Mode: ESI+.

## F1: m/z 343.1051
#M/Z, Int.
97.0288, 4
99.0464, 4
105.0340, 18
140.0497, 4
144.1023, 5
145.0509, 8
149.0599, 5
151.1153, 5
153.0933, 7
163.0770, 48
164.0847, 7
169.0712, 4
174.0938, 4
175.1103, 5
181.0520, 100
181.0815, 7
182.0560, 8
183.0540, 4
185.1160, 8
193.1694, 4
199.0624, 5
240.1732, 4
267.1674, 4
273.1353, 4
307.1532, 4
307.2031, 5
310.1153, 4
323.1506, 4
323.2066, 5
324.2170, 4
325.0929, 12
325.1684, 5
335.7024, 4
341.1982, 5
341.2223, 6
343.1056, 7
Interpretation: Composition C15H19O9+; not identified further. Retention time: 2.9 min.
Annotated peaks: m/z 343.1056 precursor; m/z 325.0929 C15H17O8+; m/z 199.0624 C9H11O5+; m/z 181.0520 C9H9O4+; m/z 163.0770 C10H11O2+; m/z 153.0933 C9H13O2+; m/z 149.0599 C9H9O2+; m/z 145.0509 C6H9O4+; m/z 105.0340 C7H5O+; m/z 99.0464 C5H7O2+; m/z 97.0288 C5H5O2+

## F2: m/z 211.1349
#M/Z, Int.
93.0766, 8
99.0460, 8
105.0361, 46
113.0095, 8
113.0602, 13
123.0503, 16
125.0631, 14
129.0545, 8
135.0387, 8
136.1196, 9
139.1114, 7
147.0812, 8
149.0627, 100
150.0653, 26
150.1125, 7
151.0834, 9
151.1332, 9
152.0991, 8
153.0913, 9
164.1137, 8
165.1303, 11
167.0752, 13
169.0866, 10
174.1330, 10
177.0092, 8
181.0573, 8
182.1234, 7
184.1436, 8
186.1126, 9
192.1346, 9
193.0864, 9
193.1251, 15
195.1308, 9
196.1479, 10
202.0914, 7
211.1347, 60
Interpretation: Composition C12H19O3+; not identified further. Retention time: 2.8 min.
Annotated peaks: m/z 211.1347 precursor; m/z 193.1251 C12H17O2+; m/z 169.0866 C9H13O3+; m/z 165.1303 C11H17O+; m/z 153.0913 C9H13O2+; m/z 149.0627 C9H9O2+; m/z 147.0812 C10H11O+; m/z 139.1114 C9H15O+; m/z 129.0545 C6H9O3+; m/z 113.0602 C6H9O2+; m/z 105.0361 C7H5O+; m/z 99.0460 C5H7O2+

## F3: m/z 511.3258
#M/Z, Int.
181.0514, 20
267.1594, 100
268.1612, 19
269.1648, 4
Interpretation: Composition C26H48NaO8+; not identified further. Retention time: 2.9 min.
Annotated peaks: m/z 181.0514 C9H9O4+

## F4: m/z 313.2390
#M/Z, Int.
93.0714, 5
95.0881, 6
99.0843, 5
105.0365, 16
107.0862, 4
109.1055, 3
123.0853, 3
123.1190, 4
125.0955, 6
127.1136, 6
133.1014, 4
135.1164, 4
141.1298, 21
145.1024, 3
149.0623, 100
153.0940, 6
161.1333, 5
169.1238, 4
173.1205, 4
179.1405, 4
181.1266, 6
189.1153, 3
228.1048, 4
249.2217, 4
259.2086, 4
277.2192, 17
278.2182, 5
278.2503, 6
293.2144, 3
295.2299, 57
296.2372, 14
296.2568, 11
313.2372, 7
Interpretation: C18H33O4+; most likely C18H32O4 as [M+H]+. No structure assigned. Retention time: 4.6 min.
Annotated peaks: m/z 313.2372 precursor; m/z 295.2299 C18H31O3+; m/z 277.2192 C18H29O2+; m/z 249.2217 C17H29O+; m/z 161.1333 C12H17+; m/z 153.0940 C9H13O2+; m/z 149.0623 C9H9O2+; m/z 141.1298 C9H17O+; m/z 133.1014 C10H13+; m/z 127.1136 C8H15O+; m/z 125.0955 C8H13O+; m/z 123.1190 C9H15+; m/z 107.0862 C8H11+; m/z 93.0714 C7H9+

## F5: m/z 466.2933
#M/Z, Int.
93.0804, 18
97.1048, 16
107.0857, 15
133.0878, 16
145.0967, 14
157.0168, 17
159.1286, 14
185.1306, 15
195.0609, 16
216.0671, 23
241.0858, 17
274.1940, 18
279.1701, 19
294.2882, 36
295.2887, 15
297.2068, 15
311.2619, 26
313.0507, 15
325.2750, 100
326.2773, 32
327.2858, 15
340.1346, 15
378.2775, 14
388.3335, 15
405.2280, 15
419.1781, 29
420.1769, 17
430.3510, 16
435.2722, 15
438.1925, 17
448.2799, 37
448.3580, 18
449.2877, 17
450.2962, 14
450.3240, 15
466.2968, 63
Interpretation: LPE 17:1, C22H44NO7P, [M+H]+; lysophosphatidylethanolamine by its class-specific fragments. Double-bond position and branching are not determined. Retention time: 5.8 min.
Annotated peaks: m/z 466.2968 precursor; m/z 378.2775 C19H41NO4P+; m/z 325.2750 C20H37O3+; m/z 311.2619 C19H35O3+; m/z 297.2068 C17H29O4+; m/z 133.0878 C6H13O3+; m/z 107.0857 C8H11+

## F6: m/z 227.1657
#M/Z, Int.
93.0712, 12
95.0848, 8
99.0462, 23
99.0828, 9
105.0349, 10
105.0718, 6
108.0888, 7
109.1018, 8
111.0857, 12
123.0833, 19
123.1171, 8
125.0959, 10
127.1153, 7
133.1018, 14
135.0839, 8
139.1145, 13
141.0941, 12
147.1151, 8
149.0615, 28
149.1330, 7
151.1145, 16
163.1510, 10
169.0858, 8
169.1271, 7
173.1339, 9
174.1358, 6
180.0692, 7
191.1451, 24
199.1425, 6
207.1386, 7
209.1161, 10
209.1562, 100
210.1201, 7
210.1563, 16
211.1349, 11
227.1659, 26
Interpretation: Composition C13H23O3+; not identified further. Retention time: 2.6 min.
Annotated peaks: m/z 227.1659 precursor; m/z 211.1349 C12H19O3+; m/z 209.1562 C13H21O2+; m/z 191.1451 C13H19O+; m/z 173.1339 C13H17+; m/z 169.0858 C9H13O3+; m/z 163.1510 C12H19+; m/z 151.1145 C10H15O+; m/z 149.1330 C11H17+; m/z 139.1145 C9H15O+; m/z 133.1018 C10H13+; m/z 125.0959 C8H13O+; m/z 123.1171 C9H15+; m/z 109.1018 C8H13+; m/z 105.0718 C8H9+; m/z 105.0349 C7H5O+; m/z 99.0828 C6H11O+; m/z 99.0462 C5H7O2+; m/z 95.0848 C7H11+; m/z 93.0712 C7H9+

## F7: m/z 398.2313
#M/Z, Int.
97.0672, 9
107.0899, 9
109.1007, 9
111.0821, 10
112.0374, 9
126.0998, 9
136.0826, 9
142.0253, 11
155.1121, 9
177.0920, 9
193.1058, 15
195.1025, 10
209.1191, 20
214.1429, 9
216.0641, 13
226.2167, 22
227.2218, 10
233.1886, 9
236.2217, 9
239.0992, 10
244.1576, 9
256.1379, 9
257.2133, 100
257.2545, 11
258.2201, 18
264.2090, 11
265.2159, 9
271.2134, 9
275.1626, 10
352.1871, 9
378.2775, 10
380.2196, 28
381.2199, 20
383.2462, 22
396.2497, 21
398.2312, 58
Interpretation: Level 3: LPE 12:0 | C17H36NO7P | [M+H]+. Retention time: 4.8 min.
Annotated peaks: m/z 398.2312 precursor; m/z 380.2196 C17H35NO6P+; m/z 257.2133 C15H29O3+; m/z 244.1576 C12H22NO4+; m/z 226.2167 C14H28NO+; m/z 216.0641 C5H15NO6P+; m/z 209.1191 C12H17O3+; m/z 195.1025 C11H15O3+; m/z 177.0920 C11H13O2+; m/z 111.0821 C7H11O+; m/z 109.1007 C8H13+; m/z 97.0672 C6H9O+

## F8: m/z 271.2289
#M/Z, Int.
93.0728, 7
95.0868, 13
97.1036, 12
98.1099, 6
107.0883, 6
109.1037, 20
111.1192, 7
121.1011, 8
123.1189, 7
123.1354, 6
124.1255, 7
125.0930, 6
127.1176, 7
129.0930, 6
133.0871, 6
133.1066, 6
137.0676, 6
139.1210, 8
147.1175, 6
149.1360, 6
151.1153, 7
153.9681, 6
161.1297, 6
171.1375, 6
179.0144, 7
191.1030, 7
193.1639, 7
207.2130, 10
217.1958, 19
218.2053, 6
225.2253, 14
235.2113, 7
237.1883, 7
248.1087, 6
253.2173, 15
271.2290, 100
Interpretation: Tentative composition C16H31O3+. Retention time: 5.9 min.
Annotated peaks: m/z 271.2290 precursor; m/z 253.2173 C16H29O2+; m/z 237.1883 C15H25O2+; m/z 225.2253 C15H29O+; m/z 217.1958 C16H25+; m/z 207.2130 C15H27+; m/z 147.1175 C11H15+; m/z 129.0930 C7H13O2+; m/z 123.1189 C9H15+; m/z 121.1011 C9H13+; m/z 111.1192 C8H15+; m/z 109.1037 C8H13+; m/z 97.1036 C7H13+; m/z 95.0868 C7H11+

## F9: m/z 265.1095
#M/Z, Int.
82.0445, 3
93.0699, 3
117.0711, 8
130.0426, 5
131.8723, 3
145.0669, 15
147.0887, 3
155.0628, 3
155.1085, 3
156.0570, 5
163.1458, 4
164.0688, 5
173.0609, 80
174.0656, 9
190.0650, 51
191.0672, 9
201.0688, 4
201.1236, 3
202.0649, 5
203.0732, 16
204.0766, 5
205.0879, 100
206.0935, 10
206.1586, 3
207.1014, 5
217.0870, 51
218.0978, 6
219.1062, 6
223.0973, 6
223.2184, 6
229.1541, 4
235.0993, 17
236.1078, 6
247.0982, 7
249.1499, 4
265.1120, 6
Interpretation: Composition C14H17O5+; not identified further. Retention time: 3.6 min.
Annotated peaks: m/z 265.1120 precursor; m/z 247.0982 C14H15O4+; m/z 235.0993 C13H15O4+; m/z 223.0973 C12H15O4+; m/z 217.0870 C13H13O3+; m/z 207.1014 C12H15O3+; m/z 205.0879 C12H13O3+; m/z 203.0732 C12H11O3+; m/z 173.0609 C11H9O2+; m/z 145.0669 C10H9O+; m/z 117.0711 C9H9+

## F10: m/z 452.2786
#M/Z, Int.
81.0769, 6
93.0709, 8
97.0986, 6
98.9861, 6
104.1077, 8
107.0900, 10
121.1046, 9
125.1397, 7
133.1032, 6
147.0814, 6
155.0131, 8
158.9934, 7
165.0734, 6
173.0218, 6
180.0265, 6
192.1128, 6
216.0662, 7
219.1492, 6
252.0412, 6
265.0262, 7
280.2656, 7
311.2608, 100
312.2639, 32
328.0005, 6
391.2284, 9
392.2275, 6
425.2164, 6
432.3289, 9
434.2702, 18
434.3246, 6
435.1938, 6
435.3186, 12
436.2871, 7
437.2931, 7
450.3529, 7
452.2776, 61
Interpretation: lysophosphatidylethanolamine; LPE 16:1; C21H42NO7P; [M+H]+. Retention time: 5.6 min.
Annotated peaks: m/z 452.2776 precursor; m/z 434.2702 C21H41NO6P+; m/z 391.2284 C19H36O6P+; m/z 311.2608 C19H35O3+; m/z 280.2656 C18H34NO+; m/z 173.0218 C3H10O6P+; m/z 147.0814 C10H11O+; m/z 133.1032 C10H13+; m/z 98.9861 H4O4P+; m/z 93.0709 C7H9+

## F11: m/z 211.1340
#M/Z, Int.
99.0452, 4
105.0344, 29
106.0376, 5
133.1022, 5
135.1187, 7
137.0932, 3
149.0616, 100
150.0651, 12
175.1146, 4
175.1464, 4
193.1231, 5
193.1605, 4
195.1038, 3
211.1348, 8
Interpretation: C12H19O3+; most likely C12H18O3 as [M+H]+. No structure assigned. Retention time: 4.0 min.
Annotated peaks: m/z 211.1348 precursor; m/z 193.1231 C12H17O2+; m/z 175.1146 C12H15O+; m/z 149.0616 C9H9O2+; m/z 135.1187 C10H15+; m/z 133.1022 C10H13+; m/z 105.0344 C7H5O+; m/z 99.0452 C5H7O2+

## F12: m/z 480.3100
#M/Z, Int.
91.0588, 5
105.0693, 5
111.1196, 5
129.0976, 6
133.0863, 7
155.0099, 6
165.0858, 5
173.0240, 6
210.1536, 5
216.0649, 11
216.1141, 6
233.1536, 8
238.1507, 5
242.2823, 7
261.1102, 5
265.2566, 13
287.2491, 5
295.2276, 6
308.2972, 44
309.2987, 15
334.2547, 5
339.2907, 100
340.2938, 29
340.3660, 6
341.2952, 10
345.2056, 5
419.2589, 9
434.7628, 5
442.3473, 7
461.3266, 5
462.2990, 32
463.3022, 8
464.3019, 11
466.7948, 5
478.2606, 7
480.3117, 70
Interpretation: [M+H]+ of LPE 18:1, C23H46NO7P (rule-based lipid annotation). Retention time: 6.0 min.
Annotated peaks: m/z 462.2990 C23H45NO6P+; m/z 419.2589 C21H40O6P+; m/z 345.2056 C14H34O7P+; m/z 339.2907 C21H39O3+; m/z 334.2547 C17H37NO3P+; m/z 308.2972 C20H38NO+; m/z 295.2276 C18H31O3+; m/z 265.2566 C18H33O+; m/z 261.1102 C8H22O7P+; m/z 233.1536 C15H21O2+; m/z 216.0649 C5H15NO6P+; m/z 133.0863 C6H13O3+; m/z 105.0693 C8H9+

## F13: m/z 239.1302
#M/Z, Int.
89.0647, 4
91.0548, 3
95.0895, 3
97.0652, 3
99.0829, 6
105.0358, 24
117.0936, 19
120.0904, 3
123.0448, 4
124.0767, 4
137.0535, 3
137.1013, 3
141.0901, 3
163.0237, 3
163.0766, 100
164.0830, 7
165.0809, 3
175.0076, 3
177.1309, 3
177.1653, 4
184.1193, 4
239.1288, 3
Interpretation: C13H19O4+; most likely C13H18O4 as [M+H]+. No structure assigned. Retention time: 4.6 min.
Chance of each structure for C13H18O4 [M+H]+: 1-(2-hydroxypropoxy)propan-2-yl benzoate, CC(O)COCC(C)OC(=O)c1ccccc1 (0.30); 3-(3-hydroxypropoxy)propyl benzoate, O=C(OCCCOCCCO)c1ccccc1 (0.12); 2-(2-hydroxypropoxy)propyl benzoate, CC(O)COC(C)COC(=O)c1ccccc1 (0.06); 1-(1-hydroxypropan-2-yloxy)propan-2-yl benzoate, CC(CO)OCC(C)OC(=O)c1ccccc1 (0.06); 2-(1-hydroxypropan-2-yloxy)propyl benzoate, CC(CO)OC(C)COC(=O)c1ccccc1 (0.03); none of these (0.43)
Annotated peaks: m/z 239.1288 precursor; m/z 163.0766 C10H11O2+; m/z 117.0936 C6H13O2+; m/z 105.0358 C7H5O+; m/z 99.0829 C6H11O+

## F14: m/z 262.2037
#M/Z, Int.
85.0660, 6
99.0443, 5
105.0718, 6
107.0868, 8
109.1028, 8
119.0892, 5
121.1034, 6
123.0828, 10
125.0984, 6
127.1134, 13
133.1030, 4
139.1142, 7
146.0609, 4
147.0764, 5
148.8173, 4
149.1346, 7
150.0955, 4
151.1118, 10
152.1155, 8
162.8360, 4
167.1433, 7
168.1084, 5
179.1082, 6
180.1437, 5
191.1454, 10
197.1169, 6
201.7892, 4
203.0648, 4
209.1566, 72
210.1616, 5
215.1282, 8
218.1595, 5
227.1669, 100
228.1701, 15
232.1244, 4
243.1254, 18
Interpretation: C13H28NO4+; most likely C13H24O4 as [M+NH4]+. No structure assigned. Retention time: 2.9 min.
Annotated peaks: m/z 227.1669 C13H23O3+; m/z 209.1566 C13H21O2+; m/z 191.1454 C13H19O+; m/z 167.1433 C11H19O+; m/z 151.1118 C10H15O+; m/z 149.1346 C11H17+; m/z 139.1142 C9H15O+; m/z 127.1134 C8H15O+; m/z 125.0984 C8H13O+; m/z 123.0828 C8H11O+; m/z 121.1034 C9H13+; m/z 109.1028 C8H13+; m/z 107.0868 C8H11+; m/z 105.0718 C8H9+; m/z 99.0443 C5H7O2+; m/z 85.0660 C5H9O+

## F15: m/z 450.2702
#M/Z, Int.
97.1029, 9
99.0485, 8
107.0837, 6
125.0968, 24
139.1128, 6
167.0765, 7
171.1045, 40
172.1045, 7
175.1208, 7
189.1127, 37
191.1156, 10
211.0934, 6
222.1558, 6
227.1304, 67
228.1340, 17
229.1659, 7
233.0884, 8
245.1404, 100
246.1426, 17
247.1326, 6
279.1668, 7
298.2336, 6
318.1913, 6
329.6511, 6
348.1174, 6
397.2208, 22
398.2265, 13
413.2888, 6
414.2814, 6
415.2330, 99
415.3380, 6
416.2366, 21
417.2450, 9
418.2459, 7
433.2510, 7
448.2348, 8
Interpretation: Tentative composition C21H40NO9+. Retention time: 4.3 min.
Annotated peaks: m/z 433.2510 C21H37O9+; m/z 418.2459 C20H36NO8+; m/z 415.2330 C21H35O8+; m/z 318.1913 C15H28NO6+; m/z 247.1326 C15H19O3+; m/z 245.1404 C12H21O5+; m/z 227.1304 C12H19O4+; m/z 189.1127 C9H17O4+; m/z 171.1045 C9H15O3+; m/z 139.1128 C9H15O+; m/z 125.0968 C8H13O+; m/z 97.1029 C7H13+

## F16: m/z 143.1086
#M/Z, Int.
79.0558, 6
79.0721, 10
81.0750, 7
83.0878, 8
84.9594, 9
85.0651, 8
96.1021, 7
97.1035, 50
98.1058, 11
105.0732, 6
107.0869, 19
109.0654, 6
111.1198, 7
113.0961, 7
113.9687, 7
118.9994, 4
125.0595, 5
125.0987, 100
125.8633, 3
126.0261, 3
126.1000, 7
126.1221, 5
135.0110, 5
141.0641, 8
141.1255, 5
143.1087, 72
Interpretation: C8H15O2+; most likely C8H14O2 as [M+H]+. No structure assigned. Likely class: Lactones. Retention time: 2.7 min.
Chance of each structure for C8H14O2 [M+H]+: CCCC1CCCC(=O)O1 (0.20); gamma-Octanolactone, CCCCC1CCC(=O)O1 (0.12); none of these (0.68)
Annotated peaks: m/z 143.1087 precursor; m/z 125.0987 C8H13O+; m/z 113.0961 C7H13O+; m/z 109.0654 C7H9O+; m/z 107.0869 C8H11+; m/z 97.1035 C7H13+; m/z 85.0651 C5H9O+; m/z 83.0878 C6H11+; m/z 79.0558 C6H7+

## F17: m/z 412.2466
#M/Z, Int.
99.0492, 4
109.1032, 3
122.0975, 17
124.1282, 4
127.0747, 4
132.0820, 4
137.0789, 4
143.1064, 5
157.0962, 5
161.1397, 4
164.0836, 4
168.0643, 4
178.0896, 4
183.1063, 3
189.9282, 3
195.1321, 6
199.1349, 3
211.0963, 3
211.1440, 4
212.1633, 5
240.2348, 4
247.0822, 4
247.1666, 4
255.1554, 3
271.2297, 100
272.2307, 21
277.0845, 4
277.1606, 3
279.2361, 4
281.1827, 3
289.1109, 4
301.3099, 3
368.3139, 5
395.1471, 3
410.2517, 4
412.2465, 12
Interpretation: lysophosphatidylethanolamine; LPE 13:0; C18H38NO7P; [M+H]+. Retention time: 4.9 min.
Annotated peaks: m/z 412.2465 precursor; m/z 271.2297 C16H31O3+; m/z 240.2348 C15H30NO+; m/z 143.1064 C8H15O2+; m/z 122.0975 C8H12N+

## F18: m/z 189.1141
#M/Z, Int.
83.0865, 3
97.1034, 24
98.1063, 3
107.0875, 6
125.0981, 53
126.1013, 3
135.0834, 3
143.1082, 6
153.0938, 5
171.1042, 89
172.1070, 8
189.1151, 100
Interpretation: [M+H]+, C9H16O4, O=C(O)CCCCCCCC(=O)O, Azelaic acid [level 2]. Retention time: 3.0 min.
Annotated peaks: m/z 189.1151 precursor; m/z 171.1042 C9H15O3+; m/z 153.0938 C9H13O2+; m/z 143.1082 C8H15O2+; m/z 125.0981 C8H13O+; m/z 107.0875 C8H11+; m/z 97.1034 C7H13+; m/z 83.0865 C6H11+

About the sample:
Source: Homo sapiens
MS platform: maXis
Preparation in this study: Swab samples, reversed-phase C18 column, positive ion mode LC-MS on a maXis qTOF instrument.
Method: C18 column, positive mode, maXis
Material: swab, mouth
Study: Surferbiome Morocco
